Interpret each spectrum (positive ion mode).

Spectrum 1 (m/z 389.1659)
Vs [> 60 %]: m/z 110.0714 [C5H8N3+], 156.0770 [C6H10N3O2+], 305.1246
S [25–60 %]: m/z 150.0551 [C8H8NO2+], 168.0657 [C8H10NO3+], 180.0652 [C9H10NO3+], 198.0752 [C7H10N4O3+•], 210.0875 [C9H12N3O3+], 335.1353 [C15H19N4O5+ (3 H2O lost)]
M [5–25 %]: m/z 108.0446 [C6H6NO+], 138.0551 [C7H8NO2+], 164.0820 [C8H10N3O+], 353.1460 [C15H21N4O6+ (2 H2O lost)], 389.1678 [C15H25N4O8+ (precursor)]
Result: C15H25N4O8+; most likely C15H24N4O8 as [M+H]+. No structure assigned. Class: Peptidomimetics. (p = 0.99). RT 63 s.
Chance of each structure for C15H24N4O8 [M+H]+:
- 0.17 O=C(CCNCC(=O)C(O)C(O)C(O)CO)NC(Cc1cnc[nH]1)C(=O)O (in silico)
- 0.03 O=C(CCNCC1(O)OC(CO)C(O)C1O)NC(Cc1cnc[nH]1)C(=O)O (in silico)
- 0.80 something else

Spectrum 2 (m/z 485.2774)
Vs [> 60 %]: m/z 132.0809 [C9H10N+], 201.1388 [C13H17N2+]
S [25–60 %]: m/z 70.0655 [C4H8N+], 229.1341 [C14H17N2O+], 257.1288 [C15H17N2O2+]
M [5–25 %]: m/z 84.0810 [C5H10N+], 86.0967 [C5H12N+], 241.1551 [C12H21N2O3+]
W [≤ 5 %]: m/z 72.0811 [C4H10N+], 110.0715, 116.0707, 120.0809, 229.1551, 388.2244
Result: The ion is C26H37N4O5+. Class: Carboxylic acids and derivatives. (p = 0.92). RT 389 s.

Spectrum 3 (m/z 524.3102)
Vs [> 60 %]: m/z 70.0655 [C4H8N+], 314.1714 [C14H24N3O5+]
S [25–60 %]: m/z 217.1188 [C9H17N2O4+]
M [5–25 %]: m/z 86.0966 [C5H12N+], 98.0602 [C5H8NO+], 126.0552 [C6H8NO2+], 127.0867 [C6H11N2O+], 183.1490 [C10H19N2O+], 195.1129 [C10H15N2O2+], 211.1439 [C11H19N2O2+]
W [≤ 5 %]: m/z 155.0818 [C7H11N2O2+], 199.9869, 314.2086 [C15H28N3O4+], 352.9670
Result: C25H42N5O7+; most likely C25H41N5O7 as [M+H]+. No structure assigned. Class: Polypeptides. (p = 0.97). RT 212 s.
Chance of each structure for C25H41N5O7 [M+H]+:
- 0.13 CCC(C)C(NC(=O)C1CCCN1)C(=O)N1CCCC1C(=O)N1CCCC1C(=O)NC(C(=O)O)C(C)O (in silico)
- 0.87 something else

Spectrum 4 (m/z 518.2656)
Vs [> 60 %]: m/z 70.0655 [C4H8N+], 229.1549 [C11H21N2O3+]
S [25–60 %]: m/z 104.0529 [C4H10NS+]
M [5–25 %]: m/z 56.0501 [C3H6N+], 72.0812 [C4H10N+], 86.0965 [C5H12N+], 195.0878 [C8H11N4O2+]
W [≤ 5 %]: m/z 84.0809, 110.0712, 120.0810, 129.1024 [C6H13N2O+], 178.0615, 308.1721 [C14H22N5O3+], 360.1954 [C16H30N3O4S+]
Result: C22H40N5O7S+; most likely C22H39N5O7S as [M+H]+. No structure assigned. (p = 0.97). RT 292 s.

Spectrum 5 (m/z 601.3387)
Vs [> 60 %]: m/z 70.0656 [C4H8N+], 183.1495 [C10H19N2O+]
S [25–60 %]: m/z 86.0967 [C5H12N+], 127.0868 [C6H11N2O+], 155.0817 [C7H11N2O2+], 211.1445 [C11H19N2O2+], 300.1922 [C14H26N3O4+]
M [5–25 %]: m/z 72.0812 [C4H10N+], 120.0808 [C8H10N+], 203.1391 [C9H19N2O3+], 217.1350, 284.1396 [C16H18N3O2+]
W [≤ 5 %]: m/z 116.0709 [C5H10NO2+], 302.1514
Result: The ion is C30H45N6O7+. Class: Polypeptides. (p = 0.99). RT 354 s.

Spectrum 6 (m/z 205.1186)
Vs [> 60 %]: m/z 100.0758 [C5H10NO+]
M [5–25 %]: m/z 56.0501 [C3H6N+], 82.0654 [C5H8N+], 84.0810 [C5H10N+], 102.0373, 102.0551 [C4H8NO2+], 128.0707 [C6H10NO2+ (C2H7NO2 lost)], 130.0864 [C6H12NO2+ (C2H5NO2 lost)], 141.1023 [C7H13N2O+ (CH2O2 + H2O lost)], 142.0865 [C7H12NO2+ (CH5NO2 lost)], 145.0973 [C6H13N2O2+ (C2H4O2 lost)], 159.1131 [C7H15N2O2+ (CH2O2 lost)], 163.1079 [C6H15N2O3+ (C2H2O lost)], 205.1187 [C8H17N2O4+ (precursor)]
Result: C8H17N2O4+; most likely C8H16N2O4 as [M+H]+. No structure assigned. Class: Carboxylic acids and derivatives. (p = 0.98). RT 84 s.
Chance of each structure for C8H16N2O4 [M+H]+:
- 0.34 N(6)-acetyl-N(6)-hydroxy-lysine, CC(=O)N(O)CCCCC(N)C(=O)O
- 0.66 something else

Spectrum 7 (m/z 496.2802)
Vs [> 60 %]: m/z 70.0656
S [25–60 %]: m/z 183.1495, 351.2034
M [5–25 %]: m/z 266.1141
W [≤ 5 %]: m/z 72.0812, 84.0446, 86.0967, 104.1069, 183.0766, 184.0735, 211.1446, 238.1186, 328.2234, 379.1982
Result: No annotation. RT 364 s.

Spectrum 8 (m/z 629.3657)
Vs [> 60 %]: m/z 70.0655 [C4H8N+], 183.1494 [C10H19N2O+]
S [25–60 %]: m/z 86.0966 [C5H12N+], 127.0867 [C6H11N2O+], 155.0816 [C7H11N2O2+], 211.1443 [C11H19N2O2+], 328.2236 [C16H30N3O4+]
M [5–25 %]: m/z 72.0812 [C4H10N+], 120.0810 [C8H10N+], 217.1340 [C13H17N2O+], 231.1696, 284.1404 [C16H18N3O2+]
W [≤ 5 %]: m/z 229.1554 [C11H21N2O3+], 302.1508 [C16H20N3O3+]
Result: The ion is C32H49N6O7+. Class: Polypeptides. (p = 1.00). RT 387 s.

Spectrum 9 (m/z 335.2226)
Vs [> 60 %]: m/z 67.0547 [C5H7+], 81.0702 [C6H9+], 147.0809 [C10H11O+], 335.2214 [C20H31O4+ (precursor)]
S [25–60 %]: m/z 69.0703 [C5H9+], 91.0544 [C7H7+], 93.0701 [C7H9+], 95.0493 [C6H7O+], 95.0857 [C7H11+], 105.0700 [C8H9+], 119.0857 [C9H11+], 165.0910 [C10H13O2+], 299.2007, 317.2112 [C20H29O3+ (H2O lost)]
Result: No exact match. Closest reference: FA 18:3;O2 ([M+H-H2O]+ 293.2111), shifted by +42.0106 (+C2H2O). That gives C20H31O4+. The formula is firmer than the structure. RT 533 s.

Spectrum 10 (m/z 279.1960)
Vs [> 60 %]: m/z 87.0443 [C4H7O2+], 149.1328 [C11H17+], 261.1853 [C17H25O2+ (H2O lost)]
S [25–60 %]: m/z 81.0702 [C6H9+], 93.0700 [C7H9+], 95.0857 [C7H11+], 107.0857 [C8H11+], 115.0391 [C5H7O3+], 279.1951 [C17H27O3+ (precursor)]
M [5–25 %]: m/z 67.0545 [C5H7+], 79.0545 [C6H7+], 97.0649 [C6H9O+], 131.0856 [C10H11+], 243.1747 [C17H23O+ (2 H2O lost)]
Result: The ion is C17H27O3+. (p = 0.99). RT 573 s.

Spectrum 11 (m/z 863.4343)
Vs [> 60 %]: m/z 70.0656 [C4H8N+]
S [25–60 %]: m/z 120.0808 [C8H10N+], 141.1025 [C7H13N2O+], 227.1032 [C10H15N2O4+]
M [5–25 %]: m/z 86.0966 [C5H12N+], 109.9660, 169.0974 [C8H13N2O2+], 199.1077 [C9H15N2O3+], 217.1357, 245.1289 [C14H17N2O2+], 326.1709 [C15H24N3O5+], 350.7607, 355.2383 [C22H31N2O2+]
Result: The ion is C43H59N8O11+. Class: Polypeptides. (p = 0.95). RT 403 s.

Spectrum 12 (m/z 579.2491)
Vs [> 60 %]: m/z 100.0758 [C5H10NO+]
S [25–60 %]: m/z 205.1187 [C8H17N2O4+], 219.1343 [C9H19N2O4+]
M [5–25 %]: m/z 70.0656 [C4H8N+], 82.0653 [C5H8N+], 84.0810 [C5H10N+], 86.0966 [C5H12N+], 128.0708 [C6H10NO2+], 142.0863 [C7H12NO2+], 145.0974 [C6H13N2O2+], 156.1021 [C8H14NO2+], 159.1131 [C7H15N2O2+], 163.1080 [C6H15N2O3+], 255.0979 [C11H15N2O5+]
Result: The ion is C23H39N4O13+. Class: Carboxylic acids and derivatives. (p = 0.99). RT 317 s.

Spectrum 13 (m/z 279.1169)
Vs [> 60 %]: m/z 231.1132 [C13H15N2O2+ (CH4S lost)]
M [5–25 %]: m/z 91.0544 [C7H7+], 120.0810 [C8H10N+], 175.0869 [C10H11N2O+], 186.0916 [C12H12NO+ (C2H7NOS lost)], 203.1181 [C12H15N2O+ (C2H4OS lost)]
W [≤ 5 %]: m/z 84.0447, 130.0653, 147.0919, 158.0966, 203.0815, 279.1172 [C14H19N2O2S+ (precursor)]
Result: C14H19N2O2S+; most likely C14H18N2O2S as [M+H]+. No structure assigned. Class: Carboxylic acids and derivatives. (p = 1.00). RT 404 s.
Chance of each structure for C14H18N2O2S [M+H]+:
- 0.21 3-benzyl-6-(2-methylsulfanylethyl)piperazine-2,5-dione, CSCCC1NC(=O)C(Cc2ccccc2)NC1=O (in silico)
- 0.79 something else

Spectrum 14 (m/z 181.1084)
Vs [> 60 %]: m/z 110.0714 [C5H8N3+ (C3H5NO lost)], 122.0714 [C6H8N3+ (C2H5NO lost)]
S [25–60 %]: m/z 111.0748
M [5–25 %]: m/z 70.0655 [C4H8N+], 88.0758 [C4H10NO+ (C4H3N3 lost)], 89.0791, 95.0605 [C5H7N2+ (C3H6N2O lost)], 98.9754, 111.0682, 116.9860, 134.9965, 153.0859, 164.0821 [C8H10N3O+ (NH3 lost)], 181.1083 [C8H13N4O+ (precursor)]
Result: The ion is C8H13N4O+. Possibly formed in the source. (p = 0.93). RT 59 s.

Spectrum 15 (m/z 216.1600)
Vs [> 60 %]: m/z 90.0551 [C3H8NO2+]
S [25–60 %]: m/z 57.0705 [C4H9+], 198.1491 [C11H20NO2+ (H2O lost)]
M [5–25 %]: m/z 72.0448 [C3H6NO+], 109.1014 [C8H13+], 127.1119 [C8H15O+ (C3H7NO2 lost)]
W [≤ 5 %]: m/z 67.0547, 132.9586, 133.9594, 156.1385, 192.9741, 216.1598 [C11H22NO3+ (precursor)]
Result: C11H22NO3+; most likely C11H21NO3 as [M+H]+. No structure assigned. Class: Carboxylic acids and derivatives. (p = 0.98). RT 515 s.
Chance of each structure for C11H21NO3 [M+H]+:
- 0.30 Ala-C8:0, CCCCCCCC(=O)NC(C)C(=O)O
- 0.70 something else

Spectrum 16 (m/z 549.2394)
Vs [> 60 %]: m/z 126.0915 [C7H12NO+]
S [25–60 %]: m/z 84.0810 [C5H10N+], 100.0758 [C5H10NO+], 189.1235 [C8H17N2O3+]
M [5–25 %]: m/z 70.0655 [C4H8N+], 142.0865 [C7H12NO2+], 143.1181 [C7H15N2O+], 159.1131 [C7H15N2O2+], 205.1185 [C8H17N2O4+], 299.1239 [C13H19N2O6+]
W [≤ 5 %]: m/z 128.0708, 145.0973 [C6H13N2O2+], 255.0975, 281.1140 [C13H17N2O5+]
Result: C22H37N4O12+; most likely C22H36N4O12 as [M+H]+. No structure assigned. Class: Carboxylic acids and derivatives. (p = 0.99). RT 255 s.
Chance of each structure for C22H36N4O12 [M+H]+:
- 0.16 CC(=O)NCCCCC(NC(=O)CC(O)(CC(=O)NC(CCCCN(O)C(C)=O)C(=O)O)C(=O)O)C(=O)O (in silico)
- 0.84 something else

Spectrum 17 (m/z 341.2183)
Vs [> 60 %]: m/z 70.0655 [C4H8N+ pyrrolinium (proline/pyrrolidine immonium)], 244.1659 [C11H22N3O3+ (C5H7NO lost)], 341.2190 [C16H29N4O4+ (precursor)]
S [25–60 %]: m/z 84.0810 [C5H10N+], 129.1023 [C6H13N2O+]
M [5–25 %]: m/z 72.0811, 86.0966, 98.0602 [C5H8NO+], 104.1071, 116.0706 [C5H10NO2+], 126.0551 [C6H8NO2+], 130.0862 [C6H12NO2+], 147.1130 [C6H15N2O2+], 226.1552 [C11H20N3O2+]
Result: Level 2: prolylprolyllysine | C16H28N4O4 | [M+H]+ | NCCCCC(NC(=O)C1CCCN1C(=O)C1CCCN1)C(=O)O. (Polypeptides). RT 116 s.

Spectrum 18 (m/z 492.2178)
Vs [> 60 %]: m/z 100.0759 [C5H10NO+], 205.1187 [C8H17N2O4+]
S [25–60 %]: m/z 70.0655 [C4H8N+], 72.0812 [C4H10N+], 86.0966 [C5H12N+]
M [5–25 %]: m/z 120.0810 [C8H10N+], 128.0343 [C5H6NO3+], 142.0867 [C7H12NO2+], 145.0975 [C6H13N2O2+], 159.1130 [C7H15N2O2+], 196.0974 [C10H14NO3+], 224.0919 [C11H14NO4+], 255.0987 [C11H15N2O5+], 315.1184 [C13H19N2O7+]
Result: C20H34N3O11+; most likely C20H33N3O11 as [M+H]+. No structure assigned. Class: Carboxylic acids and derivatives. (p = 0.96). RT 361 s.
Chance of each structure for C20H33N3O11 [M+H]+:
- 0.06 CC(=O)N(O)CCCCC(NC(=O)CC(O)(CC(=O)NC(CC(C)C)C(=O)O)C(=O)O)C(=O)O (in silico)
- 0.04 CC(=O)N(O)CCCCC(NC(=O)CC(O)(CC(=O)O)C(=O)NC(CC(C)C)C(=O)O)C(=O)O (in silico)
- 0.90 something else

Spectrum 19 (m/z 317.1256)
Vs [> 60 %]: m/z 299.1143 [C15H15N4O3+ (H2O lost)]
M [5–25 %]: m/z 198.1027 [C12H12N3+], 214.0978 [C12H12N3O+], 228.1136 [C13H14N3O+ (C2H3NO3 lost)], 274.1192 [C14H16N3O3+ (HNCO lost)], 285.0984 [C14H13N4O3+ (CH4O lost)], 317.1246 [C15H17N4O4+ (precursor)]
W [≤ 5 %]: m/z 159.0918, 189.0743, 196.0868, 197.0954, 212.0824, 230.1306, 268.0954
Result: C15H17N4O4+; most likely C15H16N4O4 as [M+H]+. No structure assigned. Class: Pteridines and derivatives. (p = 0.97). RT 371 s.

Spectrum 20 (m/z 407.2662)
Vs [> 60 %]: m/z 70.0655 [C4H8N+], 292.2024 [C16H26N3O2+]
S [25–60 %]: m/z 169.1337 [C9H17N2O+], 183.1494 [C10H19N2O+], 197.1287 [C10H17N2O2+], 211.1443 [C11H19N2O2+], 407.2660 [C21H35N4O4+ (precursor)]
M [5–25 %]: m/z 72.0812 [C4H10N+], 84.0810 [C5H10N+], 86.0966 [C5H12N+], 129.1024 [C6H13N2O+], 264.2074 [C15H26N3O+], 294.1815 [C15H24N3O3+], 308.1975 [C16H26N3O3+ (C5H9NO lost)]
Result: The ion is C21H35N4O4+. (p = 1.00). RT 262 s.

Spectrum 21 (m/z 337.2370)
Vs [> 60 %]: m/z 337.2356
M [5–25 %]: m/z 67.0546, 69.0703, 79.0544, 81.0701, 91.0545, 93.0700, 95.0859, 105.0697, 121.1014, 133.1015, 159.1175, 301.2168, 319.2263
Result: Unknown. RT 639 s.

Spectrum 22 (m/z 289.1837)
Vs [> 60 %]: m/z 289.1834 [C15H29O3S+ (precursor)]
M [5–25 %]: m/z 67.0547 [C5H7+], 81.0701 [C6H9+], 95.0856 [C7H11+], 96.9954 [CH5O3S+], 271.1724 [C15H27O2S+ (H2O lost)]
W [≤ 5 %]: m/z 69.0702 [C5H9+], 109.1013 [C8H13+], 110.0718, 119.0159 [C4H7O2S+], 147.0469 [C6H11O2S+], 149.0633 [C6H13O2S+], 189.0947 [C9H17O2S+], 217.1951
Result: Precursor ion composition C15H29O3S+; no structure assigned. RT 583 s.

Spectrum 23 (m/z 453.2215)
Vs [> 60 %]: m/z 227.1142 [C9H15N4O3+]
S [25–60 %]: m/z 110.0714 [C5H8N3+], 156.0771 [C6H10N3O2+], 210.0876 [C9H12N3O3+]
M [5–25 %]: m/z 164.0822 [C8H10N3O+], 180.0769 [C8H10N3O2+], 181.1086 [C8H13N4O+], 209.1036 [C9H13N4O2+]
W [≤ 5 %]: m/z 122.0715, 138.0665, 152.0821, 192.0767, 271.0793, 317.0407
Result: The ion is C18H29N8O6+. Class: Peptidomimetics. (p = 1.00). RT 64 s.

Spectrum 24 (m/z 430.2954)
Vs [> 60 %]: m/z 337.2532 [C24H33O+ (C2H7NO3 lost)], 412.2860 [C26H38NO3+ (H2O lost)]
S [25–60 %]: m/z 76.0397 [C2H6NO2+], 158.0814 [C7H12NO3+], 209.1331 [C16H17+], 227.1432 [C16H19O+], 319.2425 [C24H31+]
M [5–25 %]: m/z 119.0856 [C9H11+], 157.1014 [C12H13+], 199.1483 [C15H19+], 211.1484 [C16H19+], 213.1644 [C16H21+], 227.1804 [C17H23+], 430.2967 [C26H40NO4+ (precursor)]
Result: The ion is C26H40NO4+. Class: Steroids and steroid derivatives. (p = 1.00). RT 560 s.

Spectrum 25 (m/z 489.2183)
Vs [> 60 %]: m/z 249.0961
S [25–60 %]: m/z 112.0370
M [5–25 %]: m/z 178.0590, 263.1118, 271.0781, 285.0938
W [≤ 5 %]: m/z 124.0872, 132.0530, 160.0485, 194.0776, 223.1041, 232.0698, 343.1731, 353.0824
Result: Not annotated. RT 59 s.

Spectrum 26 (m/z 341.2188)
Vs [> 60 %]: m/z 70.0655 [C4H8N+ pyrrolinium (proline/pyrrolidine immonium)], 341.2189 [C16H29N4O4+ (precursor)]
S [25–60 %]: m/z 84.0810 [C5H10N+], 129.1023 [C6H13N2O+], 244.1658 [C11H22N3O3+ (C5H7NO lost)]
M [5–25 %]: m/z 86.0966, 98.0602 [C5H8NO+], 101.1074 [C5H13N2+], 110.0714 [C5H8N3+], 126.0551 [C6H8NO2+], 130.0864 [C6H12NO2+], 147.1129 [C6H15N2O2+], 195.1130 [C10H15N2O2+], 226.1553 [C11H20N3O2+]
Result: C16H28N4O4, seen as [M+H]+. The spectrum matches prolylprolyllysine, NCCCCC(NC(=O)C1CCCN1C(=O)C1CCCN1)C(=O)O (MSI level 2). Class: Organic Polymers > Polypeptides. RT 67 s.

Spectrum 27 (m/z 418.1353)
Vs [> 60 %]: m/z 120.0657 [C4H10NO3+], 299.0766 [C13H15O8+]
M [5–25 %]: m/z 60.0449 [C2H6NO+], 70.0657 [C4H8N+], 102.0551 [C4H8NO2+], 179.0340 [C9H7O4+], 281.0657 [C13H13O7+], 298.0927 [C13H16NO7+]
W [≤ 5 %]: m/z 72.0812, 86.0966, 129.1026, 167.0337, 263.0550, 400.1232
Result: The ion is C17H24NO11+. (p = 1.00). RT 161 s.

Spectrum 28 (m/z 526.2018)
Vs [> 60 %]: m/z 100.0758 [C5H10NO+]
S [25–60 %]: m/z 70.0656 [C4H8N+], 120.0810 [C8H10N+], 205.1186 [C8H17N2O4+]
M [5–25 %]: m/z 86.0966 [C5H12N+], 142.0865 [C7H12NO2+], 145.0974 [C6H13N2O2+], 159.1131 [C7H15N2O2+], 163.1076 [C6H15N2O3+], 230.0816 [C13H12NO3+], 255.0977 [C11H15N2O5+], 258.0769 [C14H12NO4+], 273.1083 [C11H17N2O6+], 315.1193 [C13H19N2O7+]
Result: C23H32N3O11+; most likely C23H31N3O11 as [M+H]+. No structure assigned. Class: Carboxylic acids and derivatives. (p = 1.00). RT 381 s.
Chance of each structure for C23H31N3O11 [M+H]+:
- 0.15 CC(=O)N(O)CCCCC(NC(=O)CC(O)(CC(=O)NC(Cc1ccccc1)C(=O)O)C(=O)O)C(=O)O (in silico)
- 0.07 CC(=O)N(O)CCCCC(NC(=O)CC(O)(CC(=O)O)C(=O)NC(Cc1ccccc1)C(=O)O)C(=O)O (in silico)
- 0.78 something else

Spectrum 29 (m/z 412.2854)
Vs [> 60 %]: m/z 76.0396 [C2H6NO2+], 319.2420 [C24H31+ (C2H7NO3 lost)], 337.2527 [C24H33O+ (C2H5NO2 lost)], 412.2845 [C26H38NO3+ (precursor)]
S [25–60 %]: m/z 158.0813 [C7H12NO3+], 209.1328 [C16H17+], 213.1643 [C16H21+], 227.1437 [C16H19O+]
M [5–25 %]: m/z 93.0701 [C7H9+], 107.0858 [C8H11+], 159.1171 [C12H15+], 199.1482 [C15H19+], 225.1643 [C17H21+], 227.1794 [C17H23+]
Result: The ion is C26H38NO3+. Class: Steroids and steroid derivatives. Possibly formed in the source. (p = 0.99). RT 560 s.

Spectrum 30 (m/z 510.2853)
Vs [> 60 %]: m/z 104.1071 [C5H14NO+], 184.0736 [C9H12O4+•]
S [25–60 %]: m/z 86.0966 [C5H12N+]
M [5–25 %]: m/z 60.0813 [C3H10N+], 62.0605 [C2H8NO+], 67.0547 [C5H7+], 70.0656 [C4H8N+], 81.0702 [C6H9+], 124.9999, 229.1442 [C12H21O4+], 277.2169 [C18H29O2+], 351.2546 [C21H35O4+], 369.2657
W [≤ 5 %]: m/z 93.0701 [C7H9+]
Result: Formula only (level 4): ion C30H40NO6+; adduct uncertain. RT 451 s.

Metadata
Source given for the study: 818|Bacteroides thetaiotaomicron
Acquired on: Q Exactive
Preparation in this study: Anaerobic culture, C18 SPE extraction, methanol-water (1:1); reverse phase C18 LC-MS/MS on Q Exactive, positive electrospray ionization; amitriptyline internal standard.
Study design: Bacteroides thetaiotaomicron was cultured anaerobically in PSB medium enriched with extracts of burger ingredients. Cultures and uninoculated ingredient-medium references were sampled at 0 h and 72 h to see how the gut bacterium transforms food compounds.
Extract: C18 SPE, methanol-water (1:1)
Treatment: Beef extract
Time: 72 h
Medium: PSB
Method: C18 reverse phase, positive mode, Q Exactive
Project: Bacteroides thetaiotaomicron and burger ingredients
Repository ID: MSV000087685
